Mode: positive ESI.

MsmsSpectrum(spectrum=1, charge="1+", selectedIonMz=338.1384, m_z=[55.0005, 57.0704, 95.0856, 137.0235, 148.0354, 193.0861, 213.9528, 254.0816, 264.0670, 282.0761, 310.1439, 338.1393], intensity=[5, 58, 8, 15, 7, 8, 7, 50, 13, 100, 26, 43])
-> The ion is C20H20NO4+. Confidence 0.92. Eluted at 294 s.
Assigned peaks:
- 57.0704 = C4H9+
- 95.0856 = C7H11+
- 137.0235 = C7H5O3+
- 193.0861 = C11H13O3+
- 254.0816 = C15H12NO3+ loss of C5H8O
- 264.0670 = C16H10NO3+ loss of C4H10O
- 282.0761 = C16H12NO4+ loss of C4H8
- 310.1439 = C19H20NO3+ loss of CO
- 338.1393 = C20H20NO4+ (precursor)

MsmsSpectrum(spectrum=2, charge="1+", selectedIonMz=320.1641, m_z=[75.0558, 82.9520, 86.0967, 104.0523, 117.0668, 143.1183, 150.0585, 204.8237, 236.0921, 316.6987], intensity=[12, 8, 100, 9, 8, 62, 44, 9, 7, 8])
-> Likely formula C13H25N3O4S ([M+H]+, ion C13H26N3O4S+). Confidence 0.94. Eluted at 122 s.
Assigned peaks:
- 75.0558 = C2H7N2O+
- 86.0967 = C5H12N+
- 104.0523 = C4H10NS+
- 117.0668 = C4H9N2O2+
- 143.1183 = C7H15N2O+
- 150.0585 = C5H12NO2S+

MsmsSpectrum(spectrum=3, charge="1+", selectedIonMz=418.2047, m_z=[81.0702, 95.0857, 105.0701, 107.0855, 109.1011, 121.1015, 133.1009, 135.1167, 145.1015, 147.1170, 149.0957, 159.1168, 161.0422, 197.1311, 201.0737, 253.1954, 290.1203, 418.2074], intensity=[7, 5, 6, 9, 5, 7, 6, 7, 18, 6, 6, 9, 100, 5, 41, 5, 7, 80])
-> The ion is C23H32NO4S+. Confidence 0.92. Eluted at 262 s.
Assigned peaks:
- 81.0702 = C6H9+
- 95.0857 = C7H11+
- 105.0701 = C8H9+
- 107.0855 = C8H11+
- 109.1011 = C8H13+
- 121.1015 = C9H13+
- 133.1009 = C10H13+
- 135.1167 = C10H15+
- 145.1015 = C11H13+
- 147.1170 = C11H15+
- 149.0957 = C10H13O+
- 159.1168 = C12H15+
- 161.0422 = C10H9S+
- 201.0737 = C13H13S+
- 253.1954 = C19H25+
- 290.1203 = C16H20NO2S+
- 418.2074 = C23H32NO4S+ (precursor)

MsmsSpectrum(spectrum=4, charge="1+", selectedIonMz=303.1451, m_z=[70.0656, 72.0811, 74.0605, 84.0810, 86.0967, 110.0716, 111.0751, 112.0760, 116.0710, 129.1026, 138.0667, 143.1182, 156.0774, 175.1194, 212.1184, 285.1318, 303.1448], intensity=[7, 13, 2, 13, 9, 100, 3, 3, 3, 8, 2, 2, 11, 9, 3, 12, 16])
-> Likely formula C15H18N4O3 ([M+H]+, ion C15H19N4O3+). Confidence 0.89. Eluted at 25 s.
Possible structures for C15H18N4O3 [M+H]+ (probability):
- Histidinyl-Phenylalanine, NC(Cc1cnc[nH]1)C(=O)NC(Cc1ccccc1)C(=O)O 0.16
- Phe-his, NC(Cc1ccccc1)C(=O)NC(Cc1cnc[nH]1)C(=O)O 0.06
- not listed 0.78
Assigned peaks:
- 70.0656 = C4H8N+
- 72.0811 = C4H10N+
- 84.0810 = C5H10N+
- 86.0967 = C5H12N+
- 110.0716 = C5H8N3+
- 129.1026 = C6H13N2O+
- 156.0774 = C6H10N3O2+
- 303.1448 = C15H19N4O3+ (precursor)

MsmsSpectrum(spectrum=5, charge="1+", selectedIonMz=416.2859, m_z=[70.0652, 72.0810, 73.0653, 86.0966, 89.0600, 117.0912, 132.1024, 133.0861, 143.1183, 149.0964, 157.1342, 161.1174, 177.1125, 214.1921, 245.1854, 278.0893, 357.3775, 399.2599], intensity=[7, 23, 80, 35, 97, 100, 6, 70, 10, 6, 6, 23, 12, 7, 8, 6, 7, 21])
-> The ion is C18H42NO9+. Confidence 1.00. Eluted at 184 s.
Assigned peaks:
- 73.0653 = C4H9O+
- 89.0600 = C4H9O2+
- 117.0912 = C6H13O2+
- 133.0861 = C6H13O3+
- 149.0964 = C10H13O+
- 161.1174 = C8H17O3+
- 177.1125 = C8H17O4+
- 399.2599 = C18H39O9+ loss of NH3

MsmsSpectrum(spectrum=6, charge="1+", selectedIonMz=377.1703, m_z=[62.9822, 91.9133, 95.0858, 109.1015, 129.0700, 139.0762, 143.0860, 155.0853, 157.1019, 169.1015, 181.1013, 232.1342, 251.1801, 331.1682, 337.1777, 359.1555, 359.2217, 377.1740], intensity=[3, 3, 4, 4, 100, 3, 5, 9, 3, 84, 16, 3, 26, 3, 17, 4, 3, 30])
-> Best formula C19H24N2O6 as [M+H]+; not identified further. Eluted at 269 s.
Assigned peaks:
- 109.1015 = C8H13+
- 129.0700 = C10H9+
- 143.0860 = C11H11+
- 155.0853 = C12H11+
- 169.1015 = C13H13+
- 181.1013 = C14H13+
- 377.1740 = C19H25N2O6+ (precursor)

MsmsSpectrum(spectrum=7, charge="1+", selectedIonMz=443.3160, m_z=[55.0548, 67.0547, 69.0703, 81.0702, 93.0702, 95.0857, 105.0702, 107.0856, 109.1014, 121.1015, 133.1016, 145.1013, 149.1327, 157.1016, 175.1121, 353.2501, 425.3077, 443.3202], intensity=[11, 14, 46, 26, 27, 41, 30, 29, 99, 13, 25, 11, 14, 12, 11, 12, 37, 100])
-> No annotation. Eluted at 259 s.

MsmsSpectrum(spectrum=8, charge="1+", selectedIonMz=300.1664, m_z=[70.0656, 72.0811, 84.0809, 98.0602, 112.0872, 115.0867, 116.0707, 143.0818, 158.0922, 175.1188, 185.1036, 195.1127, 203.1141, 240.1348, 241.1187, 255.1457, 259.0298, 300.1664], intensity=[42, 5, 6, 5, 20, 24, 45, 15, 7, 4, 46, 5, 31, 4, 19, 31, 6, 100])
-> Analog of Prolylarginine (N=C(N)NCCCC(NC(=O)C1CCCN1)C(=O)O); mass difference +27.9949, +CO. So [M+H]+ of C12H21N5O4. The link is tentative. Eluted at 23 s.
Assigned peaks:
- 70.0656 = C4H8N+
- 72.0811 = C4H10N+
- 84.0809 = C5H10N+
- 98.0602 = C5H8NO+
- 112.0872 = C5H10N3+
- 115.0867 = C5H11N2O+
- 116.0707 = C5H10NO2+
- 143.0818 = C6H11N2O2+
- 158.0922 = C6H12N3O2+
- 175.1188 = C6H15N4O2+
- 185.1036 = C7H13N4O2+
- 195.1127 = C10H15N2O2+
- 203.1141 = C7H15N4O3+ loss of C5H7NO
- 241.1187 = C11H17N2O4+ loss of CH5N3
- 255.1457 = C11H19N4O3+ loss of CH3NO
- 300.1664 = C12H22N5O4+ (precursor)

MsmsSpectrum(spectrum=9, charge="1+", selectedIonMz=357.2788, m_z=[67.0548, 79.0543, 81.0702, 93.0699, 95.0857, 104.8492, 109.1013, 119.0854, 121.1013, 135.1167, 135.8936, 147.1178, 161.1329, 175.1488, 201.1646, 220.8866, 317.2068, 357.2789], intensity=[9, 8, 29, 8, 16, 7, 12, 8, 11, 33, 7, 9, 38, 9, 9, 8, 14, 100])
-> The ion is C24H37O2+. Confidence 0.99. Eluted at 448 s.
Assigned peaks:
- 67.0548 = C5H7+
- 79.0543 = C6H7+
- 81.0702 = C6H9+
- 93.0699 = C7H9+
- 95.0857 = C7H11+
- 109.1013 = C8H13+
- 119.0854 = C9H11+
- 121.1013 = C9H13+
- 135.1167 = C10H15+
- 147.1178 = C11H15+
- 161.1329 = C12H17+
- 175.1488 = C13H19+
- 201.1646 = C15H21+
- 357.2789 = C24H37O2+ (precursor)

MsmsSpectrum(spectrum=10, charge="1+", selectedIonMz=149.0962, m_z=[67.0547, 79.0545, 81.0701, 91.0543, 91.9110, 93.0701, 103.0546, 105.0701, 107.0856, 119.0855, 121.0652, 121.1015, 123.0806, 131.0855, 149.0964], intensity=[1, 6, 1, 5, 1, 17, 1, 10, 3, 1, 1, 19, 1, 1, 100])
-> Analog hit: Safranal | CC1=C(C=O)C(C)(C)CC=C1 | [M+H]+ | delta -2.0157 | -H2. So [M+H]+ of C10H12O. Suggests two fewer hydrogens (one more ring or double bond). Treat the relationship as a lead only. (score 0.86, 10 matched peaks). Eluted at 320 s.
Assigned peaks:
- 67.0547 = C5H7+ loss of C5H6O
- 79.0545 = C6H7+ loss of C4H6O
- 81.0701 = C6H9+ loss of C4H4O
- 91.0543 = C7H7+ loss of C3H6O
- 93.0701 = C7H9+ loss of C3H4O
- 103.0546 = C8H7+ loss of C2H6O
- 105.0701 = C8H9+ loss of C2H4O
- 107.0856 = C8H11+ loss of C2H2O
- 119.0855 = C9H11+ loss of CH2O
- 121.0652 = C8H9O+ loss of C2H4
- 121.1015 = C9H13+ loss of CO
- 123.0806 = C8H11O+ loss of C2H2
- 131.0855 = C10H11+ loss of H2O
- 149.0964 = C10H13O+ (precursor)

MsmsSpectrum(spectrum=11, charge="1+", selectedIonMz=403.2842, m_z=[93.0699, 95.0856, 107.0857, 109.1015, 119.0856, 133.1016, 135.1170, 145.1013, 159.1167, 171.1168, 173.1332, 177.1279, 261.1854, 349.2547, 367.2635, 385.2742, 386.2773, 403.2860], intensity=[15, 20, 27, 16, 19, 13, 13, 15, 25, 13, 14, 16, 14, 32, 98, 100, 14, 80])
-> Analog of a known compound (CC(CCC(=O)O)C1CCC2C3C(=O)CC4CC(=O)CCC4(C)C3CCC12C); mass difference +14.0157, +CH2. Likely C25H38O4, observed as [M+H]+. The formula is firmer than the structure. Eluted at 274 s.
Assigned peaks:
- 93.0699 = C7H9+
- 95.0856 = C7H11+
- 107.0857 = C8H11+
- 109.1015 = C8H13+
- 119.0856 = C9H11+
- 133.1016 = C10H13+
- 135.1170 = C10H15+
- 145.1013 = C11H13+
- 159.1167 = C12H15+
- 171.1168 = C13H15+
- 173.1332 = C13H17+
- 177.1279 = C12H17O+
- 349.2547 = C25H33O+ loss of 3 H2O
- 367.2635 = C25H35O2+ loss of 2 H2O
- 385.2742 = C25H37O3+ loss of H2O
- 403.2860 = C25H39O4+ (precursor)

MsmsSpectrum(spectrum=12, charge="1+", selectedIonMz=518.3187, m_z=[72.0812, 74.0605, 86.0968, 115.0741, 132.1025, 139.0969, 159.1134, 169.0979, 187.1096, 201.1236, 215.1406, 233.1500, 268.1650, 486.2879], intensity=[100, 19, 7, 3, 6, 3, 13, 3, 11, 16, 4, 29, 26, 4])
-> Likely formula C23H43N5O8 ([M+H]+, ion C23H44N5O8+). Confidence 0.98. Eluted at 175 s.
Assigned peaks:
- 72.0812 = C4H10N+
- 74.0605 = C3H8NO+
- 86.0968 = C5H12N+
- 132.1025 = C6H14NO2+
- 159.1134 = C7H15N2O2+
- 201.1236 = C9H17N2O3+
- 233.1500 = C10H21N2O4+
- 268.1650 = C13H22N3O3+

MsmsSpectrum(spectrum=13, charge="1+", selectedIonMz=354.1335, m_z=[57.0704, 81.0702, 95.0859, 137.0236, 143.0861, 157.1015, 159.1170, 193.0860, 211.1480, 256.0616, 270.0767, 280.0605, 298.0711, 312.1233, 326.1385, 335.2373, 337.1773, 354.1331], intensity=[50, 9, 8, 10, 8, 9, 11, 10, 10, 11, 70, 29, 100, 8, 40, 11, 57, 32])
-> The ion is C20H20NO5+. Confidence 0.98. Eluted at 279 s.
Assigned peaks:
- 57.0704 = C4H9+
- 81.0702 = C6H9+
- 95.0859 = C7H11+
- 137.0236 = C7H5O3+
- 143.0861 = C11H11+
- 157.1015 = C12H13+
- 159.1170 = C12H15+
- 193.0860 = C11H13O3+
- 256.0616 = C14H10NO4+ loss of C6H10O
- 270.0767 = C15H12NO4+ loss of C5H8O
- 280.0605 = C16H10NO4+ loss of C4H10O
- 298.0711 = C16H12NO5+ loss of C4H8
- 312.1233 = C18H18NO4+ loss of C2H2O
- 326.1385 = C19H20NO4+ loss of CO
- 354.1331 = C20H20NO5+ (precursor)

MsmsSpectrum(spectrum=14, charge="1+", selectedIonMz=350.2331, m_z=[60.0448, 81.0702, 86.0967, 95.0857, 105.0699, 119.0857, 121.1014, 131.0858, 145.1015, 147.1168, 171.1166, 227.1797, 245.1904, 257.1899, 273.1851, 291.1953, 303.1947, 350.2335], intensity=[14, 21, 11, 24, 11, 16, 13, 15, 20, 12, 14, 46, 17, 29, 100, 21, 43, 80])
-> The ion is C20H32NO4+. Confidence 0.99. Eluted at 149 s.
Assigned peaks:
- 60.0448 = C2H6NO+
- 81.0702 = C6H9+
- 86.0967 = C5H12N+
- 95.0857 = C7H11+
- 105.0699 = C8H9+
- 119.0857 = C9H11+
- 121.1014 = C9H13+
- 131.0858 = C10H11+
- 145.1015 = C11H13+
- 147.1168 = C11H15+
- 171.1166 = C13H15+
- 227.1797 = C17H23+
- 245.1904 = C17H25O+
- 257.1899 = C18H25O+ loss of C2H7NO3
- 273.1851 = C18H25O2+ loss of C2H7NO2
- 291.1953 = C18H27O3+ loss of C2H5NO
- 303.1947 = C19H27O3+ loss of CH5NO
- 350.2335 = C20H32NO4+ (precursor)

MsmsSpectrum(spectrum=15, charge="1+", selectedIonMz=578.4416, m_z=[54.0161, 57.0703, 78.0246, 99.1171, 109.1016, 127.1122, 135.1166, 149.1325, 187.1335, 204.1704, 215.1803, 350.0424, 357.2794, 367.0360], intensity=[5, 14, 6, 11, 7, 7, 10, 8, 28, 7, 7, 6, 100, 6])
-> Tentative composition C34H60NO6+. Confidence 0.85. Eluted at 484 s.
Assigned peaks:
- 57.0703 = C4H9+
- 99.1171 = C7H15+
- 109.1016 = C8H13+
- 127.1122 = C8H15O+
- 135.1166 = C10H15+
- 149.1325 = C11H17+
- 187.1335 = C10H19O3+
- 215.1803 = C16H23+
- 357.2794 = C24H37O2+

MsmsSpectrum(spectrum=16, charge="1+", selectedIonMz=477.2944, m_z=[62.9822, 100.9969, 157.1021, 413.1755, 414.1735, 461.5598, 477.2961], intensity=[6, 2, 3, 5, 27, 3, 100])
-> No annotation. Eluted at 418 s.

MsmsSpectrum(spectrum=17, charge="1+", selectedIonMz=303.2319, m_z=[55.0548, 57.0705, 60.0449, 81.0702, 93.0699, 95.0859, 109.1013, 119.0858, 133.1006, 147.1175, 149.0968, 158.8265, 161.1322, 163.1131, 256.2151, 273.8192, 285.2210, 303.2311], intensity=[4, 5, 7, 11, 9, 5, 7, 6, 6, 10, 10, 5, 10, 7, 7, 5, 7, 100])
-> The ion is C20H31O2+. Confidence 0.99. Eluted at 362 s.
Assigned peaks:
- 55.0548 = C4H7+
- 57.0705 = C4H9+
- 81.0702 = C6H9+
- 93.0699 = C7H9+
- 95.0859 = C7H11+
- 109.1013 = C8H13+
- 119.0858 = C9H11+
- 133.1006 = C10H13+
- 147.1175 = C11H15+
- 149.0968 = C10H13O+
- 161.1322 = C12H17+
- 285.2210 = C20H29O+ loss of H2O
- 303.2311 = C20H31O2+ (precursor)

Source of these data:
Organism: Rattus norvegicus
Instrument: Q Exactive
Preparation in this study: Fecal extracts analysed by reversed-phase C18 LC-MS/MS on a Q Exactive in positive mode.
Treatment: control diet
Setting: chronic disruption of rhythms
Material: feces
Project: ONR Primary - Rat - fecal
Repository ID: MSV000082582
